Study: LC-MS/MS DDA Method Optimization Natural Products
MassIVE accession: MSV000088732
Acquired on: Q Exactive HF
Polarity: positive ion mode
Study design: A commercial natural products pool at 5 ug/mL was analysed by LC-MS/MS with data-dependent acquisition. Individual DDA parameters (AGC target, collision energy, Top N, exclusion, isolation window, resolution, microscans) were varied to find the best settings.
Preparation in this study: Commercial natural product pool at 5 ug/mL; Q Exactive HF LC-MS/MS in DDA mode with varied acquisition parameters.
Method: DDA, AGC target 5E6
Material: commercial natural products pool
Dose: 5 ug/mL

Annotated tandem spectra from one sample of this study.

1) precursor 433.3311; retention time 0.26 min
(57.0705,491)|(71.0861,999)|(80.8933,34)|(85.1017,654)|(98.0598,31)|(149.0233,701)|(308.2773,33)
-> The ion is C27H45O4+. Estimated probability 1.00.
Assigned peaks: 149.0233: C8H5O3+ | 85.1017: C6H13+ | 71.0861: C5H11+ | 57.0705: C4H9+

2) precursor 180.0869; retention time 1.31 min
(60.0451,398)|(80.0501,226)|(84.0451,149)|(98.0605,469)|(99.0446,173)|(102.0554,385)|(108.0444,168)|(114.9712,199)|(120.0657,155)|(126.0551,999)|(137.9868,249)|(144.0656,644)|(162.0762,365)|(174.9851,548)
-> Likely formula C6H13NO5 ([M+H]+, ion C6H14NO5+). Estimated probability 0.98.
Assigned peaks: 162.0762: C6H12NO4+ | 144.0656: C6H10NO3+ | 126.0551: C6H8NO2+ | 120.0657: C4H10NO3+ | 108.0444: C6H6NO+ | 102.0554: C4H8NO2+ | 99.0446: C5H7O2+ | 98.0605: C5H8NO+ | 84.0451: C4H6NO+ | 80.0501: C5H6N+ | 60.0451: C2H6NO+
Possible structures for C6H13NO5 [M+H]+ (probability): azepane-2,3,4,5,6-pentol, OC1CNC(O)C(O)C(O)C1O (0.06) | Nojirimycin, OCC1NC(O)C(O)C(O)C1O (0.04) | 5-[(1S)-1,2-dihydroxyethyl]pyrrolidine-2,3,4-triol, OCC(O)C1NC(O)C(O)C1O (0.04) | none of these (0.86)

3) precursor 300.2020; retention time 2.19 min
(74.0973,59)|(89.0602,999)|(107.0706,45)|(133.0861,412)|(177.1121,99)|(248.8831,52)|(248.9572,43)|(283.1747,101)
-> Hexaethylene glycol, OCCOCCOCCOCCOCCOCCO; C12H26O7, [M+NH4]+. No standard was run. Likely class: Organooxygen compounds. Estimated probability 0.93.
Assigned peaks: 283.1747: C12H27O7+ | 133.0861: C6H13O3+ (*CCOCCOCCO) | 107.0706: C4H11O3+ (*OCCOCCO) | 89.0602: C4H9O2+ (*CCOCCO)
Possible structures for C12H26O7 [M+NH4]+ (probability): Hexaethylene glycol, OCCOCCOCCOCCOCCOCCO (0.93) | none of these (0.07)

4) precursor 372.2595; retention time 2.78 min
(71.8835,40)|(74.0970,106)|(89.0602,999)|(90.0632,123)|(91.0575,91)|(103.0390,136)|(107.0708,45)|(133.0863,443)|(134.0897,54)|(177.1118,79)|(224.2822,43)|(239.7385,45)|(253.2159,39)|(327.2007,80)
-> Likely formula C16H34O8 ([M+NH4]+, ion C16H38NO8+). Estimated probability 0.95.
Assigned peaks: 327.2007: C14H31O8+ | 177.1118: C8H17O4+ | 133.0863: C6H13O3+ | 107.0708: C4H11O3+ | 103.0390: C4H7O3+ | 89.0602: C4H9O2+
Possible structures for C16H34O8 [M+NH4]+ (probability): CCOCCOCCOCCOCCOCCOCCOCCO (0.30) | none of these (0.70)

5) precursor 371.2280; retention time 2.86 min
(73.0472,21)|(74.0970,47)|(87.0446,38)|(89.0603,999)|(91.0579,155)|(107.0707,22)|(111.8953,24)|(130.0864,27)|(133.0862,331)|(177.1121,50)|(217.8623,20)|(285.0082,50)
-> Octaethylene glycol, OCCOCCOCCOCCOCCOCCOCCOCCO; C16H34O9, [M+H]+. No standard was run. Likely class: Organooxygen compounds. Estimated probability 0.90.
Assigned peaks: 177.1121: C8H17O4+ (*CCOCCOCCOCCO) | 133.0862: C6H13O3+ (*CCOCCOCCO) | 89.0603: C4H9O2+ (*CCOCCO)
Possible structures for C16H34O9 [M+H]+ (probability): Octaethylene glycol, OCCOCCOCCOCCOCCOCCOCCOCCO (0.90) | none of these (0.10)

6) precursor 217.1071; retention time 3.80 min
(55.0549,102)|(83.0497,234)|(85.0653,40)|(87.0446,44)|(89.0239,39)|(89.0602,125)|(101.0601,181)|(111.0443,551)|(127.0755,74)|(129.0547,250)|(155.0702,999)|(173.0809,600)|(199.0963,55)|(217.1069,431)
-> The ion is C10H17O5+. Estimated probability 0.99.
Assigned peaks: 217.1069: C10H17O5+ precursor | 199.0963: C10H15O4+ | 173.0809: C8H13O4+ | 155.0702: C8H11O3+ | 129.0547: C6H9O3+ | 127.0755: C7H11O2+ | 111.0443: C6H7O2+ | 101.0601: C5H9O2+ | 89.0602: C4H9O2+ | 87.0446: C4H7O2+ | 83.0497: C5H7O+ | 55.0549: C4H7+

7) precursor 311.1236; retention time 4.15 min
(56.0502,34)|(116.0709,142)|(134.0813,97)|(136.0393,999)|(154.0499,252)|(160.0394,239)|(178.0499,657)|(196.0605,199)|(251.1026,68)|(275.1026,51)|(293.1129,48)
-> Likely formula C14H18N2O6 ([M+H]+, ion C14H19N2O6+). Estimated probability 1.00.
Assigned peaks: 293.1129: C14H17N2O5+ | 275.1026: C14H15N2O4+ | 251.1026: C12H15N2O4+ | 196.0605: C9H10NO4+ | 178.0499: C9H8NO3+ | 160.0394: C9H6NO2+ | 154.0499: C7H8NO3+ | 136.0393: C7H6NO2+ | 134.0813: C5H12NO3+ | 116.0709: C5H10NO2+
Possible structures for C14H18N2O6 [M+H]+ (probability): COC(=O)C(NC(=O)c1cccc(NC(C)=O)c1O)C(C)O (in silico) (0.14) | none of these (0.86)

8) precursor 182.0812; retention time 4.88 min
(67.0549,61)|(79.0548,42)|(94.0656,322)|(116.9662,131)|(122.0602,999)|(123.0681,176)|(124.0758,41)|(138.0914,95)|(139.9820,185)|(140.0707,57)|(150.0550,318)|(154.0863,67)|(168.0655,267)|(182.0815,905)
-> The ion is C9H12NO3+. Estimated probability 0.99.
Assigned peaks: 182.0815: C9H12NO3+ precursor | 168.0655: C8H10NO3+ | 154.0863: C8H12NO2+ | 150.0550: C8H8NO2+ | 140.0707: C7H10NO2+ | 138.0914: C8H12NO+ | 124.0758: C7H10NO+ | 123.0681: C7H9NO+• | 122.0602: C7H8NO+ | 94.0656: C6H8N+ | 79.0548: C6H7+ | 67.0549: C5H7+

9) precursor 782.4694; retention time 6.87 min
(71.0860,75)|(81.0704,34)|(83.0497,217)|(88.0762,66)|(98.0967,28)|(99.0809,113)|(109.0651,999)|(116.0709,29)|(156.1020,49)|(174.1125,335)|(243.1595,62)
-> The ion is C41H68NO13+. Estimated probability 0.99.
Assigned peaks: 243.1595: C13H23O4+ | 174.1125: C8H16NO3+ | 156.1020: C8H14NO2+ | 109.0651: C7H9O+ | 99.0809: C6H11O+ | 88.0762: C4H10NO+ | 83.0497: C5H7O+ | 71.0860: C5H11+

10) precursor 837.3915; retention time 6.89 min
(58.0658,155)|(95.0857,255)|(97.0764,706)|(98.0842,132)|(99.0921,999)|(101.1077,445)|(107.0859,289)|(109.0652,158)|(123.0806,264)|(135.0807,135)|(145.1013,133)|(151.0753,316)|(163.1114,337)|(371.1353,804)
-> Likely formula C43H56N4O13 ([M+H]+, ion C43H57N4O13+). Estimated probability 0.93.
Assigned peaks: 163.1114: C11H15O+ | 151.0753: C9H11O2+ | 145.1013: C11H13+ | 135.0807: C9H11O+ | 123.0806: C8H11O+ | 109.0652: C7H9O+ | 107.0859: C8H11+ | 101.1077: C5H13N2+ | 99.0921: C5H11N2+ | 97.0764: C5H9N2+ | 95.0857: C7H11+ | 58.0658: C3H8N+

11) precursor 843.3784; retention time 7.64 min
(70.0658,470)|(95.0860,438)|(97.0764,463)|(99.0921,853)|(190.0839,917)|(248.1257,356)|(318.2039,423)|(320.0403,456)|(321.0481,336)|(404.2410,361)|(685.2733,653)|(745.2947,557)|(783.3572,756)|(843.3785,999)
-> Likely formula C43H56N4O12 ([M+Na]+, ion C43H56N4NaO12+). Estimated probability 0.99.
Assigned peaks: 843.3785: C43H56N4NaO12+ precursor | 783.3572: C41H52N4NaO10+ | 745.2947: C38H46N2NaO12+ | 320.0403: C14H10NO8+ | 248.1257: C12H19NNaO3+ | 190.0839: C9H13NNaO2+ | 99.0921: C5H11N2+ | 97.0764: C5H9N2+ | 95.0860: C7H11+ | 70.0658: C4H8N+
Possible structures for C43H56N4O12 [M+Na]+ (probability): COC1C=COC2(C)Oc3c(C)c(O)c4c(c3C2=O)C(=O)C(C=NN2CCN(C)CC2)=C(NC(=O)C(C)=CC=CC(C)C(O)C(C)C(O)C(C)C(OC(C)=O)C1C)C4=O (0.30) | COC1C=COC2(C)Oc3c(C)c(O)c4c(O)c(c(C=NN=CN5CCCC5)c(O)c4c3C2=O)NC(=O)C(C)=CC=CC(C)C(O)C(C)C(O)C(C)C(OC(C)=O)C1C (0.04) | COC1C=COC2(C)OC3C#CC(=O)c4c(O)c(c(C=NN5CCN(C)CC5)c(O)c4C3=C2O)NC(=O)C(C)=CC=CC(C)C(O)C(C)C(O)C(C)C(OC(C)=O)C1C (0.04) | none of these (0.62)

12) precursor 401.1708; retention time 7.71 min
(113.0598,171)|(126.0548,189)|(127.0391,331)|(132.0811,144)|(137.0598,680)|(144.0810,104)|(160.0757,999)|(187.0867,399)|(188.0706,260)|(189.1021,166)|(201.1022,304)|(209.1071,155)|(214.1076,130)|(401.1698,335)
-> Likely formula C21H24N2O6 ([M+H]+, ion C21H25N2O6+). Estimated probability 0.89.
Assigned peaks: 401.1698: C21H25N2O6+ precursor | 214.1076: C10H16NO4+ | 209.1071: C14H13N2+ | 201.1022: C12H13N2O+ | 189.1021: C11H13N2O+ | 188.0706: C11H10NO2+ | 187.0867: C11H11N2O+ | 160.0757: C10H10NO+ | 144.0810: C10H10N+ | 137.0598: C8H9O2+ | 132.0811: C9H10N+ | 127.0391: C6H7O3+ | 126.0548: C6H8NO2+ | 113.0598: C6H9O2+

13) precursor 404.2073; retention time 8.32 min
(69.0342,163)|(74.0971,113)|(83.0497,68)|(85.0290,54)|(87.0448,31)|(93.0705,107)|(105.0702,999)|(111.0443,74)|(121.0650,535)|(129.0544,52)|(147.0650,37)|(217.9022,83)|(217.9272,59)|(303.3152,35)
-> Likely formula C22H26O6 ([M+NH4]+, ion C22H30NO6+). Estimated probability 0.96.
Assigned peaks: 129.0544: C6H9O3+ | 121.0650: C8H9O+ | 111.0443: C6H7O2+ | 105.0702: C8H9+ | 93.0705: C7H9+ | 85.0290: C4H5O2+ | 83.0497: C5H7O+ | 69.0342: C4H5O+
Possible structures for C22H26O6 [M+NH4]+ (probability): Cc1ccc(C2OC3COC(c4ccc(C)cc4)OC3C(C(O)CO)O2)cc1 (0.47) | Cc1ccc(C2OCC(C(O)C(O)C3COC(c4ccc(C)cc4)O3)O2)cc1 (0.09) | Cc1ccccc1C1OC2COC(c3ccccc3C)OC2C(C(O)CO)O1 (0.04) | Cc1ccc(C2OCC(C3OC(c4ccc(C)cc4)OC3C(O)CO)O2)cc1 (0.03) | none of these (0.37)

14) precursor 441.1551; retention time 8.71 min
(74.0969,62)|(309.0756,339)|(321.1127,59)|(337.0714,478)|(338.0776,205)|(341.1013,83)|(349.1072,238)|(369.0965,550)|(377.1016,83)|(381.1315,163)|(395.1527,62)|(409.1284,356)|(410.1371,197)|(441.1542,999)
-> The ion is C24H25O8+. Estimated probability 0.97.
Assigned peaks: 441.1542: C24H25O8+ precursor | 410.1371: C23H22O7+• | 409.1284: C23H21O7+ | 377.1016: C22H17O6+ | 369.0965: C20H17O7+ | 349.1072: C21H17O5+ | 341.1013: C19H17O6+ | 337.0714: C19H13O6+ | 321.1127: C20H17O4+ | 309.0756: C18H13O5+

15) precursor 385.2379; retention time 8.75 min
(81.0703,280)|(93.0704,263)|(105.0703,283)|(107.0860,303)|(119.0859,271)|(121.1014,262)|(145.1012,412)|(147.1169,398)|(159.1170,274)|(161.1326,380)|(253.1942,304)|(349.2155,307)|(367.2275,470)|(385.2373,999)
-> Likely formula C24H32O4 ([M+H]+, ion C24H33O4+). Estimated probability 0.94.
Assigned peaks: 385.2373: C24H33O4+ precursor | 367.2275: C24H31O3+ | 349.2155: C24H29O2+ | 161.1326: C12H17+ | 159.1170: C12H15+ | 147.1169: C11H15+ | 145.1012: C11H13+ | 121.1014: C9H13+ | 119.0859: C9H11+ | 107.0860: C8H11+ | 105.0703: C8H9+ | 93.0704: C7H9+ | 81.0703: C6H9+
Possible structures (probability): Resibufogenin, CC12CCC(O)CC1CCC1C2CCC2(C)C(c3ccc(=O)oc3)CC3OC312 as [M+H]+ (0.28) | CC12CCC(O)CC1CCC1C2CCC2(C)C(C34C=CC(=O)OC3O4)CCC12O as [M+H-H2O]+ (0.06) | CC12CCC(O)CC1CCC1C2CCC2(C)C(O)(c3ccc(=O)oc3)CCC12O as [M+H-H2O]+ (0.06) | CC1CC2C(CCC3CC(O)CCC32C)C23OC2CC(c2ccc(=O)oc2)C13 as [M+H]+ (0.04) | none of these (0.56)

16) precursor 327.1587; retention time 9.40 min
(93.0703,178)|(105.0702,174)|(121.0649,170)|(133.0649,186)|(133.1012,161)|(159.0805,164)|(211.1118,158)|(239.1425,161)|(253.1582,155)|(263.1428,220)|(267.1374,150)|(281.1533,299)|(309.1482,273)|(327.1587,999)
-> The ion is C20H23O4+. Estimated probability 1.00.
Assigned peaks: 327.1587: C20H23O4+ precursor | 309.1482: C20H21O3+ | 281.1533: C19H21O2+ | 267.1374: C18H19O2+ | 263.1428: C19H19O+ | 253.1582: C18H21O+ | 239.1425: C17H19O+ | 211.1118: C15H15O+ | 159.0805: C11H11O+ | 133.1012: C10H13+ | 133.0649: C9H9O+ | 121.0649: C8H9O+ | 105.0702: C8H9+ | 93.0703: C7H9+

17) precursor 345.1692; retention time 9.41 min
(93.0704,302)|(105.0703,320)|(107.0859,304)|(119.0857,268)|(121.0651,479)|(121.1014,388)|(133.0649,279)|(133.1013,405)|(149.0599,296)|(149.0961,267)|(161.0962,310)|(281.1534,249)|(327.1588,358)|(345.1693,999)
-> The ion is C20H25O5+. Estimated probability 1.00.
Assigned peaks: 345.1693: C20H25O5+ precursor | 327.1588: C20H23O4+ | 281.1534: C19H21O2+ | 161.0962: C11H13O+ | 149.0961: C10H13O+ | 149.0599: C9H9O2+ | 133.1013: C10H13+ | 133.0649: C9H9O+ | 121.1014: C9H13+ | 121.0651: C8H9O+ | 119.0857: C9H11+ | 107.0859: C8H11+ | 105.0703: C8H9+ | 93.0704: C7H9+

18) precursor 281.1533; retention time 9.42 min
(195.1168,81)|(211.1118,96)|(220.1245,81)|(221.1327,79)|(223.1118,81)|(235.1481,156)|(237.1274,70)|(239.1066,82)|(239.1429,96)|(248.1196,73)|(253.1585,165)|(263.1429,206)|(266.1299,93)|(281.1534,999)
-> The ion is C19H21O2+. Estimated probability 1.00.
Assigned peaks: 281.1534: C19H21O2+ precursor | 266.1299: C18H18O2+• | 263.1429: C19H19O+ | 253.1585: C18H21O+ | 248.1196: C18H16O+• | 239.1429: C17H19O+ | 239.1066: C16H15O2+ | 237.1274: C17H17O+ | 235.1481: C18H19+ | 223.1118: C16H15O+ | 221.1327: C17H17+ | 220.1245: C17H16+• | 211.1118: C15H15O+ | 195.1168: C15H15+

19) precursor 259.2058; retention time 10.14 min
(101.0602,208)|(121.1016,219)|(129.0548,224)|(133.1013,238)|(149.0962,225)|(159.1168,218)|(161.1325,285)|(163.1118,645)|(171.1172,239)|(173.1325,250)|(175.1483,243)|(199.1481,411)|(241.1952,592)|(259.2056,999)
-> The ion is C18H27O+. Estimated probability 1.00.
Assigned peaks: 259.2056: C18H27O+ precursor | 241.1952: C18H25+ | 199.1481: C15H19+ | 175.1483: C13H19+ | 173.1325: C13H17+ | 171.1172: C13H15+ | 163.1118: C11H15O+ | 161.1325: C12H17+ | 159.1168: C12H15+ | 149.0962: C10H13O+ | 133.1013: C10H13+ | 121.1016: C9H13+

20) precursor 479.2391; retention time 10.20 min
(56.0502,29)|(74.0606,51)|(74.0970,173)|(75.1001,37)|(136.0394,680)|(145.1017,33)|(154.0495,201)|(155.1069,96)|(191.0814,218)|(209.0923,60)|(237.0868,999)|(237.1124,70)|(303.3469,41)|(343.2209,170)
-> Likely formula C24H34N2O8 ([M+H]+, ion C24H35N2O8+). Estimated probability 0.98.
Assigned peaks: 237.1124: C13H17O4+ | 237.0868: C11H13N2O4+ | 209.0923: C10H13N2O3+ | 191.0814: C10H11N2O2+ | 155.1069: C9H15O2+ | 154.0495: C7H8NO3+ | 136.0394: C7H6NO2+ | 74.0970: C4H12N+ | 74.0606: C3H8NO+

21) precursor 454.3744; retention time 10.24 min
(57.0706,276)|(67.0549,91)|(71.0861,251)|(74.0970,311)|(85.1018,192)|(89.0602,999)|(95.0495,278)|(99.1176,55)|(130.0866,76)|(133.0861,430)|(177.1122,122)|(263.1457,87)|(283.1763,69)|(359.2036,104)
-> The ion is C23H52NO7+. Likely class: Organooxygen compounds. Estimated probability 1.00.
Assigned peaks: 283.1763: C12H27O7+ | 177.1122: C8H17O4+ | 133.0861: C6H13O3+ | 99.1176: C7H15+ | 95.0495: C6H7O+ | 89.0602: C4H9O2+ | 85.1018: C6H13+ | 71.0861: C5H11+ | 67.0549: C5H7+ | 57.0706: C4H9+

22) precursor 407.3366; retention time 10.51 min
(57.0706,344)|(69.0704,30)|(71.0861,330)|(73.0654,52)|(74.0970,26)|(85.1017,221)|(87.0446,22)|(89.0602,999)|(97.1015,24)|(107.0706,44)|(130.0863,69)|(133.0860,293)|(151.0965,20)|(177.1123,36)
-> Putatively Laureth-5 (C22H46O6, [M+H]+): CCCCCCCCCCCCOCCOCCOCCOCCOCCO Branching and double-bond position are not determined by this spectrum.
Assigned peaks: 151.0965: C6H15O4+ | 97.1015: C7H13+ | 87.0446: C4H7O2+ | 85.1017: C6H13+ | 73.0654: C4H9O+ | 71.0861: C5H11+ | 69.0704: C5H9+ | 57.0706: C4H9+

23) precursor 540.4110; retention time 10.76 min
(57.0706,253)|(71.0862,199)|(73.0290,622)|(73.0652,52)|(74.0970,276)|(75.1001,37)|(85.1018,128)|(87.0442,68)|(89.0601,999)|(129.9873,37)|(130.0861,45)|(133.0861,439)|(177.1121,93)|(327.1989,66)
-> The ion is C27H58NO9+. Likely class: Carboxylic acids and derivatives. Estimated probability 0.99.
Assigned peaks: 177.1121: C8H17O4+ | 133.0861: C6H13O3+ | 89.0601: C4H9O2+ | 87.0442: C4H7O2+ | 85.1018: C6H13+ | 73.0652: C4H9O+ | 73.0290: C3H5O2+ | 71.0862: C5H11+ | 57.0706: C4H9+

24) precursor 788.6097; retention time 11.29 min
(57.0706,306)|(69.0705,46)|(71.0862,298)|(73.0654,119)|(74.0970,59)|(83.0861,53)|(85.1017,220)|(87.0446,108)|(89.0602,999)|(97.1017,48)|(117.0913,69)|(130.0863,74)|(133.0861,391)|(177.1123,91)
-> Likely formula C40H82O13 ([M+NH4]+, ion C40H86NO13+). Likely class: Organooxygen compounds. Estimated probability 0.98.
Assigned peaks: 177.1123: C8H17O4+ | 133.0861: C6H13O3+ | 117.0913: C6H13O2+ | 97.1017: C7H13+ | 89.0602: C4H9O2+ | 87.0446: C4H7O2+ | 85.1017: C6H13+ | 83.0861: C6H11+ | 73.0654: C4H9O+ | 71.0862: C5H11+ | 69.0705: C5H9+ | 57.0706: C4H9+
Possible structures for C40H82O13 [M+NH4]+ (probability): CCCCCCCCCCCCCCCCOCCOCCOCCOCCOCCOCCOCCOCCOCCOCCOCCOCCO (0.48) | CCCCCCCCCCCCC(CC)COCCOCCOCCOCCOCCOCCOCCOCCOCCOCCOCCOCCO (0.03) | none of these (0.49)

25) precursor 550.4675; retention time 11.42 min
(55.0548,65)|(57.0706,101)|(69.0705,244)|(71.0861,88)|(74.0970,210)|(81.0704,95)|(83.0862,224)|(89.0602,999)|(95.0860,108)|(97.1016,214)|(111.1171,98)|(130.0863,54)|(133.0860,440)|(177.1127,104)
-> The ion is C30H64NO7+. Estimated probability 0.95.
Assigned peaks: 111.1171: C8H15+ | 97.1016: C7H13+ | 95.0860: C7H11+ | 83.0862: C6H11+ | 81.0704: C6H9+ | 71.0861: C5H11+ | 69.0705: C5H9+ | 57.0706: C4H9+ | 55.0548: C4H7+

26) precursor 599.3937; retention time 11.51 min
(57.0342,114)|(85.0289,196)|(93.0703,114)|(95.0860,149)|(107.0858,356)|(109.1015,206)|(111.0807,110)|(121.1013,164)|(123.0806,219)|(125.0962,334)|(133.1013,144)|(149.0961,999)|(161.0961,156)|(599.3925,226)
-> The ion is C36H55O7+. Estimated probability 0.98.
Assigned peaks: 599.3925: C36H55O7+ precursor | 161.0961: C11H13O+ | 149.0961: C10H13O+ | 133.1013: C10H13+ | 125.0962: C8H13O+ | 123.0806: C8H11O+ | 121.1013: C9H13+ | 111.0807: C7H11O+ | 109.1015: C8H13+ | 107.0858: C8H11+ | 95.0860: C7H11+ | 93.0703: C7H9+ | 85.0289: C4H5O2+ | 57.0342: C3H5O+

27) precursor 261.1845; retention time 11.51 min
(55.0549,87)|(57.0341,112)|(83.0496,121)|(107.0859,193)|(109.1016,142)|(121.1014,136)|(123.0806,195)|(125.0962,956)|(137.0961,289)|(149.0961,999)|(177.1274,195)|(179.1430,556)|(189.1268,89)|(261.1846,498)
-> The ion is C17H25O2+. Estimated probability 0.99.
Assigned peaks: 261.1846: C17H25O2+ precursor | 189.1268: C13H17O+ | 179.1430: C12H19O+ | 177.1274: C12H17O+ | 149.0961: C10H13O+ | 137.0961: C9H13O+ | 125.0962: C8H13O+ | 123.0806: C8H11O+ | 121.1014: C9H13+ | 109.1016: C8H13+ | 107.0859: C8H11+ | 83.0496: C5H7O+ | 57.0341: C3H5O+ | 55.0549: C4H7+

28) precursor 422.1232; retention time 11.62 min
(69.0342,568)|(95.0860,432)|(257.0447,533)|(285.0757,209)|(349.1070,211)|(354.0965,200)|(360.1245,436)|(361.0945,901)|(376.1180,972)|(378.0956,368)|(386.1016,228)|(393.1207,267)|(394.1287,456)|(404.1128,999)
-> Tentative composition C23H20NO7+. Estimated probability 0.70.
Assigned peaks: 404.1128: C23H18NO6+ | 394.1287: C22H20NO6+ | 393.1207: C22H19NO6+• | 386.1016: C23H16NO5+ | 376.1180: C22H18NO5+ | 361.0945: C21H15NO5+• | 360.1245: C22H18NO4+ | 354.0965: C19H16NO6+ | 349.1070: C21H17O5+ | 285.0757: C16H13O5+ | 257.0447: C14H9O5+ | 95.0860: C7H11+ | 69.0342: C4H5O+

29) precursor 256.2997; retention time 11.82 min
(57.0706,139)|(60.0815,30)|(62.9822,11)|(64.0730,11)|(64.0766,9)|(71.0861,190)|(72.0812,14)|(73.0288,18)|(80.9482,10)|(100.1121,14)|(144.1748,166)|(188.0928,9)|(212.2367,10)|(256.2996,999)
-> The ion is C17H38N+. Estimated probability 1.00.
Assigned peaks: 256.2996: C17H38N+ precursor | 212.2367: C14H30N+ | 144.1748: C9H22N+ | 100.1121: C6H14N+ | 72.0812: C4H10N+ | 71.0861: C5H11+ | 60.0815: C3H10N+ | 57.0706: C4H9+

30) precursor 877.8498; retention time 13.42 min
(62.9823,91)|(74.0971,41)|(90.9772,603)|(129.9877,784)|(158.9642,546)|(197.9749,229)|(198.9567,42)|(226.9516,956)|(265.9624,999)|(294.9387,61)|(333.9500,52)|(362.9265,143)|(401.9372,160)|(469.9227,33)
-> No confident match or formula.

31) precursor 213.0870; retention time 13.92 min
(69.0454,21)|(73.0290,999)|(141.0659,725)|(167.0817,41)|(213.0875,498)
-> Likely formula C9H12N2O4 ([M+H]+, ion C9H13N2O4+). Estimated probability 0.84.
Assigned peaks: 213.0875: C9H13N2O4+ precursor | 167.0817: C8H11N2O2+ | 141.0659: C6H9N2O2+ | 73.0290: C3H5O2+
Possible structures for C9H12N2O4 [M+H]+ (probability): 3-[3-(2-carboxyethyl)imidazol-3-ium-1-yl]propanoic acid, O=C([O-])CC[n+]1ccn(CCC(=O)O)c1 (0.15) | none of these (0.85)

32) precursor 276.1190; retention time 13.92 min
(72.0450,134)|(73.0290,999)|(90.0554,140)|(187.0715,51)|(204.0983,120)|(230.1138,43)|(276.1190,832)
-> The ion is C10H18N3O6+. Estimated probability 0.96.
Assigned peaks: 276.1190: C10H18N3O6+ precursor | 230.1138: C9H16N3O4+ | 204.0983: C7H14N3O4+ | 187.0715: C7H11N2O4+ | 90.0554: C3H8NO2+ | 73.0290: C3H5O2+ | 72.0450: C3H6NO+
